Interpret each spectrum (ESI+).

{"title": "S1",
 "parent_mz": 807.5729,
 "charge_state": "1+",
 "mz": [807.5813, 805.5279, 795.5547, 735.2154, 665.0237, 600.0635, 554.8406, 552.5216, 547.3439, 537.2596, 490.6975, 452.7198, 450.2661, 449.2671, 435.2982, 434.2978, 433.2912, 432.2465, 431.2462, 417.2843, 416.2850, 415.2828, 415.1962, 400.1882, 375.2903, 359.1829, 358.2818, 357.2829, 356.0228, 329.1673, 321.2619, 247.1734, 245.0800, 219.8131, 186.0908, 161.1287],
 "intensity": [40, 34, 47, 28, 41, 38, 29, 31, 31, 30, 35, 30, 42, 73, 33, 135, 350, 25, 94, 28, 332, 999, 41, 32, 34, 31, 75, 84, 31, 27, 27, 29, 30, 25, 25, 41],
 "annotation": ["C48H80NaO8+ precursor", "", "", "", "", "", "", "", "", "", "", "", "", "C27H38NaO4+", "", "", "", "", "C25H35O6+", "", "", "", "", "", "", "", "", "", "", "", "", "", "", "", "", ""]}
-> Composition C48H80NaO8+; not identified further. Likely class: Steroids and steroid derivatives. tR 5.2 min.

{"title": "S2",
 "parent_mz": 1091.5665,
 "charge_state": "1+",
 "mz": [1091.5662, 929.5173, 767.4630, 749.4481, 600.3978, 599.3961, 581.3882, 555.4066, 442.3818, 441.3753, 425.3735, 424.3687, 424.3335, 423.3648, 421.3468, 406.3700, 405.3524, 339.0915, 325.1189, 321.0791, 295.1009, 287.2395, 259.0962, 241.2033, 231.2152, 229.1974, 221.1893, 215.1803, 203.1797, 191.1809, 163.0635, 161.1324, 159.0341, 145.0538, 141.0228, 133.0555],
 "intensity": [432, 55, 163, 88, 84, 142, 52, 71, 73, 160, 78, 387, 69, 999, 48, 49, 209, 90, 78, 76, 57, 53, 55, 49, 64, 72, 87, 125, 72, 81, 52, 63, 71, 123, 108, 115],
 "annotation": ["C53H87O23+ precursor", "", "", "", "", "", "", "", "", "C30H49O2+", "", "", "", "C30H47O+", "C30H45O+", "", "C30H45+", "C12H19O11+", "", "", "C11H19O9+", "", "C15H15O4+", "", "", "", "C15H25O+", "C16H23+", "C15H23+", "C14H23+", "", "C12H17+", "", "", "", ""]}
-> Likely formula C53H86O23 ([M+H]+, ion C53H87O23+). tR 3.8 min.
Candidates for C53H86O23 [M+H]+, with the chance of each: 0.09 CC1(C)CC(OC2OCC(O)C(O)C2O)C2(C)CCC3(C)C(=CCC4C5(C)CCC(OC6OC(C(=O)O)C(O)C(O)C6OC6OC(CO)C(O)C(O)C6OC6OC(CO)C(O)C(O)C6O)C(C)(CO)C5CCC43C)C2C1 (in silico); 0.08 CC1(C)CC2C3=CCC4C5(C)CCC(OC6OC(C(=O)O)C(O)C(O)C6OC6OC(CO)C(O)C(O)C6OC6OC(CO)C(O)C(O)C6O)C(C)(CO)C5CCC4(C)C3(C)CCC2(C)CC1OC1OCC(O)C(O)C1O; 0.83 not listed

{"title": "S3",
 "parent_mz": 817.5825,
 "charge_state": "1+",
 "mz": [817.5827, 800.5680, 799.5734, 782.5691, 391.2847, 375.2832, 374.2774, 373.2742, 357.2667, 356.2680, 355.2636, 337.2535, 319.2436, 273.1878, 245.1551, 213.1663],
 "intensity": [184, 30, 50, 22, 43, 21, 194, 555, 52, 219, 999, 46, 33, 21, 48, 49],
 "annotation": ["C48H81O10+ precursor", "", "C48H79O9+ (H2O lost)", "", "C24H39O4+", "", "", "C24H37O3+", "", "", "C24H35O2+", "C24H33O+", "", "", "C16H21O2+", ""]}
-> Composition C48H81O10+; not identified further. Likely class: Steroids and steroid derivatives. tR 4.5 min.
Candidates for C24H40O5 [2M+H]+, with the chance of each: 0.30 cholic acid, CC(CCC(=O)O)C1CCC2C3C(O)CC4CC(O)CCC4(C)C3CC(O)C12C; 0.70 not listed

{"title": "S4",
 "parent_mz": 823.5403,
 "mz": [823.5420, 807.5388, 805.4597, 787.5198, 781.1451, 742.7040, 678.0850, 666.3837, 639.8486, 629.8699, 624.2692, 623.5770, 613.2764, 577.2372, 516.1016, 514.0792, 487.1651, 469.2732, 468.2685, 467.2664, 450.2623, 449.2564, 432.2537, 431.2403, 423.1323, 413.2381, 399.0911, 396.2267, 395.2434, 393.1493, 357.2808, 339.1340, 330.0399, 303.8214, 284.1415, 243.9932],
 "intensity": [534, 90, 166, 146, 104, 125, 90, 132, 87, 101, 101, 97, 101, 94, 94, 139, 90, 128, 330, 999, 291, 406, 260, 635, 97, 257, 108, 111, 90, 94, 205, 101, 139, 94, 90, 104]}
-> Unknown. tR 4.7 min.

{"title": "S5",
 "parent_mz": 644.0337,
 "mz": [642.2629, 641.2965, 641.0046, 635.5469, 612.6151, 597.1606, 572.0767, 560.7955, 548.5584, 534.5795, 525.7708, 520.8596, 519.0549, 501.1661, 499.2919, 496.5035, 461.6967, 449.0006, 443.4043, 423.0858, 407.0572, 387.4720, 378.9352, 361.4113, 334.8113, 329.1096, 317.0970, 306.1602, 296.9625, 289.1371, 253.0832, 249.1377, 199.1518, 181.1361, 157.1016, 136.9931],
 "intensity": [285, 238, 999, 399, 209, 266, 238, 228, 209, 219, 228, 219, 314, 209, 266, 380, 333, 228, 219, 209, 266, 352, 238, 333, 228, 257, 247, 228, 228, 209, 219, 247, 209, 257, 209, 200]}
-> No annotation. tR 3.8 min.

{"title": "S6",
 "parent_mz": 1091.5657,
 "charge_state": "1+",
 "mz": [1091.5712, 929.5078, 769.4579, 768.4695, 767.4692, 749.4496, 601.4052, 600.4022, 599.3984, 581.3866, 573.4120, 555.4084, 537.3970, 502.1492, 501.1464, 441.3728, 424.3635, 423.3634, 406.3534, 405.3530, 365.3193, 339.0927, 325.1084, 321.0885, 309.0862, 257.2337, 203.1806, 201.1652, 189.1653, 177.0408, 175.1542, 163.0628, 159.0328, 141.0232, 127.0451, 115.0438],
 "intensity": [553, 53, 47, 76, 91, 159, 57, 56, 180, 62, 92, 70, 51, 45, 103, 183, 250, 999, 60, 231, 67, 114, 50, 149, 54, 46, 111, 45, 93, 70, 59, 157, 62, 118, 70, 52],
 "annotation": ["C53H87O23+ precursor", "C47H77O18+", "C37H69O16+", "", "C34H71O18+", "", "", "", "", "", "", "", "", "", "", "C30H49O2+", "", "C30H47O+", "", "C30H45+", "C27H41+", "C12H19O11+", "C19H17O5+", "", "", "", "C15H23+", "C15H21+", "C14H21+", "C6H9O6+", "", "", "", "", "", ""]}
-> Likely formula C53H86O23 ([M+H]+, ion C53H87O23+). tR 3.8 min.
Candidates for C53H86O23 [M+H]+, with the chance of each: 0.09 CC1(C)CC(OC2OCC(O)C(O)C2O)C2(C)CCC3(C)C(=CCC4C5(C)CCC(OC6OC(C(=O)O)C(O)C(O)C6OC6OC(CO)C(O)C(O)C6OC6OC(CO)C(O)C(O)C6O)C(C)(CO)C5CCC43C)C2C1 (in silico); 0.08 CC1(C)CC2C3=CCC4C5(C)CCC(OC6OC(C(=O)O)C(O)C(O)C6OC6OC(CO)C(O)C(O)C6OC6OC(CO)C(O)C(O)C6O)C(C)(CO)C5CCC4(C)C3(C)CCC2(C)CC1OC1OCC(O)C(O)C1O; 0.83 not listed

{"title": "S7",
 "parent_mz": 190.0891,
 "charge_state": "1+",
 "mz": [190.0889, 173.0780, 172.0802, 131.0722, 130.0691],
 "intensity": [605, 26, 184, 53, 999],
 "annotation": ["C8H16NO2S+ precursor", "", "C8H14NOS+ (H2O lost)", "", "C6H12NS+ (C2H4O2 lost)"]}
-> Ion formula probably C8H16NO2S+. tR 3.3 min.

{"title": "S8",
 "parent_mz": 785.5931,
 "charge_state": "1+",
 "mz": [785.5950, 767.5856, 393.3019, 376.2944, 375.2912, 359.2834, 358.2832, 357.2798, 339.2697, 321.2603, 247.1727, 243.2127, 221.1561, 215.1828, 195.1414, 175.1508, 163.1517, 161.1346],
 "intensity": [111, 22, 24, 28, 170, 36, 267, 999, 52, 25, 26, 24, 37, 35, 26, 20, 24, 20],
 "annotation": ["C48H81O8+ precursor", "", "", "", "C24H39O3+", "", "", "C24H37O2+", "C24H35O+", "", "", "", "", "", "", "", "", ""]}
-> Composition C48H81O8+; not identified further. Likely class: Steroids and steroid derivatives. tR 5.3 min.

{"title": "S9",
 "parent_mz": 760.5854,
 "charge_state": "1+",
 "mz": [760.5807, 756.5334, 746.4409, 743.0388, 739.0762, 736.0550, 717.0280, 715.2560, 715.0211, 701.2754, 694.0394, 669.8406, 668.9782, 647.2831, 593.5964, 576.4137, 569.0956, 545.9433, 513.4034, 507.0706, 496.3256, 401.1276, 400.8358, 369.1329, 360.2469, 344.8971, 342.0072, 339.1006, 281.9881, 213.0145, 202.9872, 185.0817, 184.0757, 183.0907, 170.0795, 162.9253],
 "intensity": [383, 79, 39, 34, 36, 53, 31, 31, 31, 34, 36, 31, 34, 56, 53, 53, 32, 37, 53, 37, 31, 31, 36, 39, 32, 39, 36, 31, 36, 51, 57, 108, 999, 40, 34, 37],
 "annotation": ["C42H83NO8P+ precursor", "", "", "", "", "", "", "", "", "", "", "", "", "", "", "", "", "", "", "", "", "", "", "", "", "", "", "", "", "C5H10O7P+", "", "", "C12H10NO+", "", "", ""]}
-> Likely formula C42H82NO8P ([M+H]+, ion C42H83NO8P+). Likely class: Glycerophospholipids. tR 5.5 min.

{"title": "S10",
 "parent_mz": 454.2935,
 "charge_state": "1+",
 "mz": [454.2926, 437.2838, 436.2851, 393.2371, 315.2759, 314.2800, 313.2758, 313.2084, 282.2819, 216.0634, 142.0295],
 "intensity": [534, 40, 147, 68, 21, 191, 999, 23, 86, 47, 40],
 "annotation": ["C21H45NO7P+ precursor", "", "C21H43NO6P+ (H2O lost)", "C19H38O6P+ (C2H7NO lost)", "", "", "C19H37O3+", "", "", "C5H15NO6P+", ""]}
-> Fragments are those of a lysophosphatidylethanolamine. Mass fits LPE 16:0, C21H44NO7P, as [M+H]+. tR 5.9 min.

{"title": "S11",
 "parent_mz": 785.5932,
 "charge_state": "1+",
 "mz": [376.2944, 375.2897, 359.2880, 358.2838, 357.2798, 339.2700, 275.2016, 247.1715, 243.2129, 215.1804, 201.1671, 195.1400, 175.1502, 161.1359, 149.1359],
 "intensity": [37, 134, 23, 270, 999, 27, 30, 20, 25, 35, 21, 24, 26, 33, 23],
 "annotation": ["", "C24H39O3+", "", "", "C24H37O2+", "", "", "", "", "", "", "", "", "", ""]}
-> Composition C48H81O8+; not identified further. Likely class: Steroids and steroid derivatives. tR 5.2 min.

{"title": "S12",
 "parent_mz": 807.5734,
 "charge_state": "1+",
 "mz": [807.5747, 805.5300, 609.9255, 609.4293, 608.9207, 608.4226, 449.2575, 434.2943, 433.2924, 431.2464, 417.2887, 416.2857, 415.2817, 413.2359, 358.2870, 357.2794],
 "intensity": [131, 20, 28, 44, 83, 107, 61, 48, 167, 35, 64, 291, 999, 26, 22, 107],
 "annotation": ["C48H80NaO8+ precursor", "", "", "C33H62NaO8+", "", "", "", "", "", "", "", "", "", "", "", ""]}
-> Composition C48H80NaO8+; not identified further. Likely class: Steroids and steroid derivatives. tR 5.2 min.

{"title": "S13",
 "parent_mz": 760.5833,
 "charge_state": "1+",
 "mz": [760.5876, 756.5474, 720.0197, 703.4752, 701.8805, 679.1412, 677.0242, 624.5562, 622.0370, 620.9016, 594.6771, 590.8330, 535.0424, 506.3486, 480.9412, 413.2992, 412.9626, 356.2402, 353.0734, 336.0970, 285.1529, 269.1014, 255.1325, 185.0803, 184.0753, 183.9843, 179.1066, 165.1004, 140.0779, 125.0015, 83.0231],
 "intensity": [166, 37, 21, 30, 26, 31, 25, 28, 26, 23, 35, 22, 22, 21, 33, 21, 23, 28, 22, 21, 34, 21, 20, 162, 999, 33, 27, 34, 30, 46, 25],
 "annotation": ["C42H83NO8P+ precursor", "", "", "", "", "", "", "", "", "", "", "", "", "", "", "", "", "", "", "", "", "", "", "", "C12H10NO+", "", "", "", "", "", ""]}
-> [M+H]+ of PC 34:1, C42H82NO8P (rule-based lipid annotation). tR 5.7 min.

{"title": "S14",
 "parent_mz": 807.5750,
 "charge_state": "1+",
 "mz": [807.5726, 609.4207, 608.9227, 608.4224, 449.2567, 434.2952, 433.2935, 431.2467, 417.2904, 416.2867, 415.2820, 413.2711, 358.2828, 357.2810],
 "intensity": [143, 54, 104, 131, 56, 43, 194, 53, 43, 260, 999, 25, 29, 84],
 "annotation": ["C48H80NaO8+ precursor", "", "", "", "C25H37O7+", "", "", "", "", "", "", "", "", "C24H37O2+"]}
-> Composition C48H80NaO8+; not identified further. Likely class: Steroids and steroid derivatives. tR 5.3 min.

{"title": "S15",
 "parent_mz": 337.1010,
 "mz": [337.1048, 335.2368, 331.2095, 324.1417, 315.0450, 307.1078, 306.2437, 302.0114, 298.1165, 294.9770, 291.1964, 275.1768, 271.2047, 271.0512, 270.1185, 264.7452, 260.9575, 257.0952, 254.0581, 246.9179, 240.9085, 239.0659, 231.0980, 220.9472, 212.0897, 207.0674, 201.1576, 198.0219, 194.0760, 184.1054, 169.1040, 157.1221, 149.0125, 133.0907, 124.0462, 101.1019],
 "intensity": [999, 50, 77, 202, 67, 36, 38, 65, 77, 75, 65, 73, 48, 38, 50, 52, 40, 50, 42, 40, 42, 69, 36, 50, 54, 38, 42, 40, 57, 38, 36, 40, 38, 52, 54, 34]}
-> No confident match or formula. tR 3.6 min.

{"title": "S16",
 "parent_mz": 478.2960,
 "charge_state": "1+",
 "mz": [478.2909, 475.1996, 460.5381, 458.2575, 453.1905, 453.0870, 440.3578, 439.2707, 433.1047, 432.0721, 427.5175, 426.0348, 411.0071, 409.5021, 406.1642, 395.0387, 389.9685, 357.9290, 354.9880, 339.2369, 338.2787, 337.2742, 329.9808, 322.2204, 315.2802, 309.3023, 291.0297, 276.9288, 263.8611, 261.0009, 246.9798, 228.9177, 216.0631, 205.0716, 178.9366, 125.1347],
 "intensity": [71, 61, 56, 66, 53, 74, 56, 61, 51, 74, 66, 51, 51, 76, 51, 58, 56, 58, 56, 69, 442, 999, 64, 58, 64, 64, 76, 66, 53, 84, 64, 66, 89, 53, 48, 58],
 "annotation": ["C23H45NO7P+ precursor", "", "", "", "", "", "", "", "", "", "", "", "", "", "", "", "", "", "", "", "", "C21H37O3+", "", "", "", "", "", "", "", "", "", "", "C5H15NO6P+", "", "C3O7P+", ""]}
-> Level 3: LPE 18:2 | C23H44NO7P | [M+H]+. tR 5.5 min.

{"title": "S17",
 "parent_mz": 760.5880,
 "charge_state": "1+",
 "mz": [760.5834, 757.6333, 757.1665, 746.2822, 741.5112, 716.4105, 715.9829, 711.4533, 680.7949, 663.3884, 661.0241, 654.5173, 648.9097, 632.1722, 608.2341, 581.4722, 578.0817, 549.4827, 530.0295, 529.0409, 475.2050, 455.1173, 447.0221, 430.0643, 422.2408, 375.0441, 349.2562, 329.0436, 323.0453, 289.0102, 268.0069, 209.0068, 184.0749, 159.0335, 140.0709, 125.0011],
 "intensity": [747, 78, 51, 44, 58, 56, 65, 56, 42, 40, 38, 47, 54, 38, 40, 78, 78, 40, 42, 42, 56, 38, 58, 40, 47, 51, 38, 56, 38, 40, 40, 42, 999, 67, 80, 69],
 "annotation": ["C42H83NO8P+ precursor", "", "", "", "", "", "", "", "", "", "", "", "", "", "", "C35H66O4P+", "", "", "", "", "", "", "", "", "", "", "", "", "", "", "", "", "", "", "C7H10NO2+", "C2H6O4P+"]}
-> phosphatidylcholine; PC 34:1; C42H82NO8P; [M+H]+. tR 5.4 min.

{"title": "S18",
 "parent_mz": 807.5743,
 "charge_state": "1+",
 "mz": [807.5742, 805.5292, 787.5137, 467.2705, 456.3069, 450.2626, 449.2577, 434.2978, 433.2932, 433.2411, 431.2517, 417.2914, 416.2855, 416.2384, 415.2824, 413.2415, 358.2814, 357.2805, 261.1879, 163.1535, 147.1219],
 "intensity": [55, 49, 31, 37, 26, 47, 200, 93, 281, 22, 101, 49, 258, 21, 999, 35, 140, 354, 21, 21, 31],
 "annotation": ["C48H80NaO8+ precursor", "", "", "", "", "", "", "", "", "", "", "", "", "", "", "", "", "C24H37O2+", "", "", ""]}
-> Composition C48H80NaO8+; not identified further. Likely class: Steroids and steroid derivatives. tR 5.2 min.

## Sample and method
Organism: Homo sapiens
Acquired on: impact
Sample metadata: material: feces; method: C18 reverse phase, ESI positive, Maxis Impact HD; extract: ethanol-water (9:1); clinical group: healthy; time: day 24
Title: Malawi Legume Study
Keywords: Stool, metabolomics
Repository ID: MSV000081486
